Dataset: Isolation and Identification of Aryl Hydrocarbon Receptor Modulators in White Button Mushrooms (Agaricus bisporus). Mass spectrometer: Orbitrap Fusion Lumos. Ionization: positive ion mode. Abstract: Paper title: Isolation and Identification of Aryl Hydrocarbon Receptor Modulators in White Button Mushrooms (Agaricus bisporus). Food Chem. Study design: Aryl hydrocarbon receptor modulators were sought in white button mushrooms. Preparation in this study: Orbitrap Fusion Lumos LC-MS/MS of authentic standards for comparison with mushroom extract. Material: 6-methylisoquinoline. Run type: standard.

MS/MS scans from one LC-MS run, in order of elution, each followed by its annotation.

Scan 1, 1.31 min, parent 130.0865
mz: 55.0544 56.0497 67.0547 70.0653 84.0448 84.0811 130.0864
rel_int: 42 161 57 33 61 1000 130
ann: [C4H7+] [C3H6N+] [C5H7+] - [C4H6NO+] [C5H10N+] [precursor]
Interpretation: C6H12NO2+; most likely C6H11NO2 as [M+H]+. No structure assigned. Class: Carboxylic acids and derivatives. Estimated probability 0.97.
Structure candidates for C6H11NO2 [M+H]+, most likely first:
- Pipecolic acid, O=C(O)C1CCCCN1: 0.19
- cycloleucine, NC1(C(=O)O)CCCC1: 0.04
- N-Methyl-L-proline, CN1CCCC1C(=O)O: 0.04
- none of these: 0.73

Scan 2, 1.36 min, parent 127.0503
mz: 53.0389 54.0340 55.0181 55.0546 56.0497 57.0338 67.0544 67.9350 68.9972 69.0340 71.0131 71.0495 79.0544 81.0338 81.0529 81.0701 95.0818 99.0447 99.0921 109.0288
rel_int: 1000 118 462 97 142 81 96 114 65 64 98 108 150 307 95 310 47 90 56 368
ann: [C4H5+] [C3H4N+] [C3H3O+] [C4H7+] [C3H6N+] [C3H5O+] - - [C3HO2+] [C4H5O+] [C3H3O2+] [C4H7O+] - - - - - - - -
Interpretation: Composition C5H7N2O2+; not identified further. Estimated probability 1.00.

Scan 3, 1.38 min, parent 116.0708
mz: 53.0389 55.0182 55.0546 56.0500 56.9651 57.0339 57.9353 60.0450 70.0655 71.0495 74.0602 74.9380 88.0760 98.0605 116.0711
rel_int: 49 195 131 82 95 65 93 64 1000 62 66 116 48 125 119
ann: [C4H5+] [C3H3O+] [C4H7+] [C3H6N+] - [C3H5O+] - [C2H6NO+] [C4H8N+] [C4H7O+] - - - [C5H8NO+] [precursor]
Interpretation: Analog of 5-aminolevulinic acid (NCC(=O)CCC(=O)O); mass difference -15.9949, -O. That gives C5H9NO2 ([M+H]+). The link is tentative.

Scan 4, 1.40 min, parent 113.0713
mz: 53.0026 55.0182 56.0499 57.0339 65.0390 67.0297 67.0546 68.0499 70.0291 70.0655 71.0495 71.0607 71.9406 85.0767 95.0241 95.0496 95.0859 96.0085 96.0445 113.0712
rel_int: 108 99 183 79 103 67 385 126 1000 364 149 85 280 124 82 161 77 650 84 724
ann: [C3HO+] [C3H3O+] [C3H6N+] [C3H5O+] - [C3H3N2+] - [C4H6N+] [C3H4NO+] [C4H8N+] [C4H7O+] [C3H7N2+] - [C4H9N2+] - - - - [C5H6NO+] [precursor]
Interpretation: Composition C5H9N2O+; not identified further. Estimated probability 0.99.
Structure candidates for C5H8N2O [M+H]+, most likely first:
- 4,5-dimethyl-1,5-dihydroimidazol-2-one, CC1=NC(=O)NC1C: 0.06
- 1-ethenylimidazolidin-2-one, C=CN1CCNC1=O: 0.06
- 2-methyl-2,3-dihydro-1H-pyrimidin-4-one, CC1NC=CC(=O)N1: 0.04
- none of these: 0.84

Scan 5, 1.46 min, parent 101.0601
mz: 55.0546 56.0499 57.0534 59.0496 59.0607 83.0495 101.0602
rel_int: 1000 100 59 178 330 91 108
ann: [C4H7+] - - [C3H7O+] - [C5H7O+] [precursor]
Interpretation: C5H9O2+; most likely C5H8O2 as [M+H]+. No structure assigned. Estimated probability 0.97.
Structure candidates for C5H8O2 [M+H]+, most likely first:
- 5-valerolactone, O=C1CCCCO1: 0.26
- Gamma-Valerolactone, CC1CCC(=O)O1: 0.05
- none of these: 0.69

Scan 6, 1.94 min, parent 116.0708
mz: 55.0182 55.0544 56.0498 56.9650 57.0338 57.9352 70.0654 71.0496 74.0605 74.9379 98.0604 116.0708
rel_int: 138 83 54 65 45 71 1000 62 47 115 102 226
ann: [C3H3O+] [C4H7+] [C3H6N+] - [C3H5O+] - [C4H8N+] [C4H7O+] [C3H8NO+] - [C5H8NO+] [precursor]
Interpretation: C5H10NO2+; most likely C5H9NO2 as [M+H]+. No structure assigned. Estimated probability 0.90.
Structure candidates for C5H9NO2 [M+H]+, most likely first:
- Proline, O=C(O)C1CCCN1: 0.23
- 4-iminopentanoic acid, CC(=N)CCC(=O)O: 0.06
- none of these: 0.71

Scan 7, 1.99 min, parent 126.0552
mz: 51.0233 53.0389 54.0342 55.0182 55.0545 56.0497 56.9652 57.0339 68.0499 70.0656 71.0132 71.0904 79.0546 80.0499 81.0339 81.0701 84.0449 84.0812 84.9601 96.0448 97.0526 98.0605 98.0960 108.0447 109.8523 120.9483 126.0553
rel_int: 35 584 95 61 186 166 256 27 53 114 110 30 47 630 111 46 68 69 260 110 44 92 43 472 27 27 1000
ann: [C4H3+] [C4H5+] [C3H4N+] [C3H3O+] [C4H7+] [C3H6N+] - [C3H5O+] [C4H6N+] [C4H8N+] [C3H3O2+] - - [C5H6N+] [C5H5O+] - [C4H6NO+] - - [C5H6NO+] - [C5H8NO+] - [C6H6NO+] - - [precursor]
Interpretation: C6H8NO2+; most likely C6H7NO2 as [M+H]+. No structure assigned. Estimated probability 0.74.
Structure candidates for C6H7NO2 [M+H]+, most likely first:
- 2-methyl-4H-1,4-oxazepin-5-one, CC1=CNC(=O)C=CO1: 0.05
- 5-hydroxy-2-methyl-3H-pyridin-4-one, CC1=NC=C(O)C(=O)C1: 0.04
- 5-hydroxy-6-methyl-3H-pyridin-4-one, CC1=C(O)C(=O)CC=N1: 0.03
- none of these: 0.88

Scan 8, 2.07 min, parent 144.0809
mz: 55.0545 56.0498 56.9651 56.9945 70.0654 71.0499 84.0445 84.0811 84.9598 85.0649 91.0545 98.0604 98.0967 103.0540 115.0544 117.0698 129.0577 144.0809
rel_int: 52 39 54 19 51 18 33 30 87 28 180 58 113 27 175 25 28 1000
ann: [C4H7+] [C3H6N+] - - - - - - - - [C7H7+] - - [C8H7+] [C9H7+] [C9H9+] [C9H7N+•] [precursor]
Interpretation: Composition C10H10N+; not identified further. Estimated probability 1.00.

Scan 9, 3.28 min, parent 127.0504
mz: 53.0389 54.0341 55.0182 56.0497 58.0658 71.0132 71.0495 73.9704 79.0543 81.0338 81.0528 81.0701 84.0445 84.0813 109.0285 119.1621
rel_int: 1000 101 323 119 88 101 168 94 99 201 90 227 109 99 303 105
ann: [C4H5+] [C3H4N+] [C3H3O+] [C3H6N+] - [C3H3O2+] [C4H7O+] - - - - - [C4H6NO+] - - -
Interpretation: Composition C5H7N2O2+; not identified further. Estimated probability 1.00.

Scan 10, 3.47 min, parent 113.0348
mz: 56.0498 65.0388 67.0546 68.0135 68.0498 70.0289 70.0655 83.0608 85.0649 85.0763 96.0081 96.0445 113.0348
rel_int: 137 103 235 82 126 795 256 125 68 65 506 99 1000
ann: - - - [C3H2NO+] - [C3H4NO+] - - - - [C4H2NO2+] - [precursor]
Interpretation: C4H5N2O2+; most likely C4H4N2O2 as [M+H]+. No structure assigned. Estimated probability 0.95.
Structure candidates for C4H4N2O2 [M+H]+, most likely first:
- Uracil, O=c1cc[nH]c(=O)[nH]1: 0.37
- none of these: 0.63

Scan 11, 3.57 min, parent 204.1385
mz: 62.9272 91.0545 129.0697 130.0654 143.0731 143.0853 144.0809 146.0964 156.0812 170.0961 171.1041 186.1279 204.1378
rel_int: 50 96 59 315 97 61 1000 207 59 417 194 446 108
ann: - [C7H7+] [C10H9+] [C9H8N+] - [C11H11+] [C10H10N+] [C10H12N+] [C11H10N+] [C12H12N+] [C12H13N+•] [C13H16N+] [precursor]
Interpretation: Composition C13H18NO+; not identified further. Estimated probability 0.98.

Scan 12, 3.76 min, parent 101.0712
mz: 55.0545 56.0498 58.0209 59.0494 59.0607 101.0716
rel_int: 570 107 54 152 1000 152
ann: - [C3H6N+] - [C3H7O+] [C2H7N2+] [precursor]
Interpretation: C4H9N2O+; most likely C4H8N2O as [M+H]+. No structure assigned. Estimated probability 0.95.

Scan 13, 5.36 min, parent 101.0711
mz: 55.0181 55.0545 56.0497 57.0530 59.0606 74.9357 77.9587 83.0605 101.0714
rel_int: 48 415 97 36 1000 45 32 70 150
ann: [C3H3O+] - [C3H6N+] - [C2H7N2+] - - [C4H7N2+] [precursor]
Interpretation: C4H9N2O+; most likely C4H8N2O as [M+H]+. No structure assigned. Estimated probability 0.95.

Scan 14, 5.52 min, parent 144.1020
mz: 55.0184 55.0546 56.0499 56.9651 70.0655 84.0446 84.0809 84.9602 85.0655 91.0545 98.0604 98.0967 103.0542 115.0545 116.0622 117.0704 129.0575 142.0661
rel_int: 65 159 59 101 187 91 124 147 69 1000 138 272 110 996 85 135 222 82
ann: [C3H3O+] [C4H7+] [C3H6N+] - [C4H8N+] [C4H6NO+] [C5H10N+] - [C5H9O+] [C7H7+] [C5H8NO+] [C6H12N+] - - - - - -
Interpretation: Composition C7H14NO2+; not identified further. Estimated probability 0.92.

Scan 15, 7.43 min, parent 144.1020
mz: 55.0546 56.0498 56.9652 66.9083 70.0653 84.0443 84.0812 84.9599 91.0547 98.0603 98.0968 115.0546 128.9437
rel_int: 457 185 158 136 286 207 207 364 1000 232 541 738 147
ann: [C4H7+] [C3H6N+] - - [C4H8N+] [C4H6NO+] [C5H10N+] - [C7H7+] [C5H8NO+] [C6H12N+] - -
Interpretation: Composition C7H14NO2+; not identified further. Estimated probability 0.99.

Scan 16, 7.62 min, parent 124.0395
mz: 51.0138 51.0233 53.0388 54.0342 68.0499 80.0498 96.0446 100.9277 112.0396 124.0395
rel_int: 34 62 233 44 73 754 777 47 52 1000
ann: - [C4H3+] [C4H5+] [C3H4N+] [C4H6N+] [C5H6N+] [C5H6NO+] - - [precursor]
Interpretation: Composition C6H6NO2+; not identified further. Class: Pyridines and derivatives. Estimated probability 1.00.

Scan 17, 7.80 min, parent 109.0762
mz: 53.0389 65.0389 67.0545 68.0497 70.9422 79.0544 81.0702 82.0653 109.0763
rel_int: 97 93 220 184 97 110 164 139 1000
ann: [C4H5+] [C5H5+] [C5H7+] [C4H6N+] - - - [C5H8N+] [precursor]
Interpretation: Composition C6H9N2+; not identified further. Class: Diazines. Estimated probability 1.00.

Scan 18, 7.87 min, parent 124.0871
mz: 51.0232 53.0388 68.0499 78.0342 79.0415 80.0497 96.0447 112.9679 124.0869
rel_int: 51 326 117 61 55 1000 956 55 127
ann: [C4H3+] [C4H5+] [C4H6N+] [C5H4N+] - [C5H6N+] - - [precursor]
Interpretation: C6H10N3+; most likely C6H9N3 as [M+H]+. No structure assigned. Estimated probability 0.99.
Structure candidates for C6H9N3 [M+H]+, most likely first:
- benzene-1,3,5-triamine, Nc1cc(N)cc(N)c1: 0.12
- 2,5-dimethylpyrimidin-4-amine, Cc1ncc(C)c(N)n1: 0.05
- 2-amino-4,6-dimethylpyrimidine, Cc1cc(C)nc(N)n1: 0.04
- none of these: 0.79

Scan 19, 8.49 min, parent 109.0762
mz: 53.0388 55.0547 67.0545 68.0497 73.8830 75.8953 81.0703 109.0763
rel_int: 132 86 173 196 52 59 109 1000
ann: [C4H5+] [C4H7+] [C5H7+] [C4H6N+] - - - [precursor]
Interpretation: Composition C6H9N2+; not identified further. Class: Diazines. Estimated probability 1.00.

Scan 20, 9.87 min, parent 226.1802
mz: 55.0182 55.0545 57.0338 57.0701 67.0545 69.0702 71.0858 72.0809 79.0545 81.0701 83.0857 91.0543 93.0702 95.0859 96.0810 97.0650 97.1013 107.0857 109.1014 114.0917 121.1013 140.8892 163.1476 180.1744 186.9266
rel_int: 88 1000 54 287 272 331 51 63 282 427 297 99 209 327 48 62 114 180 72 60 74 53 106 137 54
ann: [C3H3O+] [C4H7+] [C3H5O+] [C4H9+] [C5H7+] [C5H9+] [C5H11+] [C4H10N+] [C6H7+] [C6H9+] [C6H11+] - [C7H9+] [C7H11+] [C6H10N+] [C6H9O+] [C7H13+] [C8H11+] [C8H13+] [C6H12NO+] [C9H13+] - [C12H19+] [C12H22N+] -
Interpretation: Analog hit: FA 13:1;O2 | [M+H-H2O]+ | delta -0.9840 | +HN -O. Ion formula C13H24NO2+. Suggests O replaced by NH (such as acid to amide). The link is tentative.
